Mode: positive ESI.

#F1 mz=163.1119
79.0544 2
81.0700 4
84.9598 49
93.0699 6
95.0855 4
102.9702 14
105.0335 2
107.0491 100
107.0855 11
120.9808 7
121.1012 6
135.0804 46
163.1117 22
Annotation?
Ion formula C11H15O+; adduct and structure open. Observed at 300 s.
Structure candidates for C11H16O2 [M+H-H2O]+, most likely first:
1-(4-ethoxyphenyl)propan-1-ol, CCOc1ccc(C(O)CC)cc1: 0.17
none of these: 0.83
Peaks:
81.0700 = C6H9+ (C5H6O lost)
93.0699 = C7H9+ (C4H6O lost)
95.0855 = C7H11+ (C4H4O lost)
107.0491 = C7H7O+ (C4H8 lost)
107.0855 = C8H11+ (C3H4O lost)
121.1012 = C9H13+ (C2H2O lost)
135.0804 = C9H11O+ (C2H4 lost)
163.1117 = C11H15O+ (precursor)

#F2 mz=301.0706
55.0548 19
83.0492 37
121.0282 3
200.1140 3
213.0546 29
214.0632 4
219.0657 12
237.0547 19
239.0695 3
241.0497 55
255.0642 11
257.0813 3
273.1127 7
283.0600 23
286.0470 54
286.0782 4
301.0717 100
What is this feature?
Ion formula C16H13O6+; adduct and structure open. Observed at 303 s.
Peaks:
55.0548 = C4H7+
83.0492 = C5H7O+
121.0282 = C7H5O2+
213.0546 = C13H9O3+ (C3H4O3 lost)
219.0657 = C12H11O4+ (C4H2O2 lost)
237.0547 = C15H9O3+ (CH2O2 + H2O lost)
239.0695 = C15H11O3+ (CH2O3 lost)
241.0497 = C14H9O4+ (C2H4O2 lost)
255.0642 = C15H11O4+ (CH2O2 lost)
257.0813 = C15H13O4+ (CO2 lost)
283.0600 = C16H11O5+ (H2O lost)
286.0470 = C15H10O6+•
301.0717 = C16H13O6+ (precursor)

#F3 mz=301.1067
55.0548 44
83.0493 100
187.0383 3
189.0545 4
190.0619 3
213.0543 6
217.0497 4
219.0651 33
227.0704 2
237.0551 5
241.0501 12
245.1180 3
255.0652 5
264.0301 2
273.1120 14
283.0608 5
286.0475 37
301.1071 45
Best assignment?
Ion formula C17H17O5+; adduct and structure open. Observed at 305 s.
Peaks:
55.0548 = C4H7+
83.0493 = C5H7O+
189.0545 = C11H9O3+
213.0543 = C13H9O3+ (C4H8O2 lost)
217.0497 = C12H9O4+ (C5H8O lost)
219.0651 = C12H11O4+ (C5H6O lost)
237.0551 = C15H9O3+ (C2H8O2 lost)
241.0501 = C14H9O4+ (C3H8O lost)
255.0652 = C15H11O4+ (C2H6O lost)
273.1120 = C16H17O4+ (CO lost)
301.1071 = C17H17O5+ (precursor)

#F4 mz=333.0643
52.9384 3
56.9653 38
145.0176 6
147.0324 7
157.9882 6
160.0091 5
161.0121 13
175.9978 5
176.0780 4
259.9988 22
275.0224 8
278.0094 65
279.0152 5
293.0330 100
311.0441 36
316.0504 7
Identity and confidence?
Unassigned. Observed at 307 s.

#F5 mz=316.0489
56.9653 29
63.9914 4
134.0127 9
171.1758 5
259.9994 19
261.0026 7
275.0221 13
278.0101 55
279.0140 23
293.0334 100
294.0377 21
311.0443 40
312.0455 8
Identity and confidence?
Not annotated. Observed at 310 s.

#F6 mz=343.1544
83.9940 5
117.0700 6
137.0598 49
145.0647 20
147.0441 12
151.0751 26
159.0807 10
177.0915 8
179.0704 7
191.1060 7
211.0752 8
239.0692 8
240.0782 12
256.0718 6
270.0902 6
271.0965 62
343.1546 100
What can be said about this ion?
Ion formula C20H23O5+; adduct and structure open. Observed at 310 s.
Peaks:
117.0700 = C9H9+
137.0598 = C8H9O2+
145.0647 = C10H9O+
147.0441 = C9H7O2+
151.0751 = C9H11O2+
159.0807 = C11H11O+
177.0915 = C11H13O2+
179.0704 = C10H11O3+
191.1060 = C12H15O2+
211.0752 = C14H11O2+
240.0782 = C15H12O3+•
271.0965 = C16H15O4+ (C4H8O lost)
343.1546 = C20H23O5+ (precursor)

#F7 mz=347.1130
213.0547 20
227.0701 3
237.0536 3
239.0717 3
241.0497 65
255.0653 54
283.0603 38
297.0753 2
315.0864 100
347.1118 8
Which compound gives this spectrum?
C18H19O7+; most likely C18H18O7 as [M+H]+. No structure assigned. Observed at 334 s.
Structure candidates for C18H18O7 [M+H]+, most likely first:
COC(=O)CC1OC(C)C2=C(C(=O)c3cccc(O)c3C2=O)C1OC (in silico): 0.14
none of these: 0.86
Peaks:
213.0547 = C13H9O3+
241.0497 = C14H9O4+
255.0653 = C15H11O4+ (C3H8O3 lost)
283.0603 = C16H11O5+ (C2H8O2 lost)
315.0864 = C17H15O6+ (CH4O lost)
347.1118 = C18H19O7+ (precursor)

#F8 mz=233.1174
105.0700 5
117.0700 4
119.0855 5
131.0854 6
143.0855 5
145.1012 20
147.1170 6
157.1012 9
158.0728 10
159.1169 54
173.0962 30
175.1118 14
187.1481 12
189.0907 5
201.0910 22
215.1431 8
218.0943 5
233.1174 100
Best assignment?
Ion formula C14H17O3+; adduct and structure open. Observed at 337 s.
Peaks:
105.0700 = C8H9+
117.0700 = C9H9+
119.0855 = C9H11+
131.0854 = C10H11+
143.0855 = C11H11+ (C3H6O3 lost)
145.1012 = C11H13+ (C3H4O3 lost)
147.1170 = C11H15+ (C3H2O3 lost)
157.1012 = C12H13+ (C2H4O3 lost)
158.0728 = C11H10O+•
159.1169 = C12H15+ (C2H2O3 lost)
173.0962 = C12H13O+ (C2H4O2 lost)
175.1118 = C12H15O+ (C2H2O2 lost)
189.0907 = C12H13O2+ (C2H4O lost)
201.0910 = C13H13O2+ (CH4O lost)
233.1174 = C14H17O3+ (precursor)

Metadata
Instrument: Q Exactive
Preparation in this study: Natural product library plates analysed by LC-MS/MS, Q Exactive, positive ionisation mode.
Sample: material: natural product library plate; method: Q Exactive, positive mode
Study: NIH NPAC ACONN Natural Products - Q-Exactive - Positive
Keywords: Natural Products
Repository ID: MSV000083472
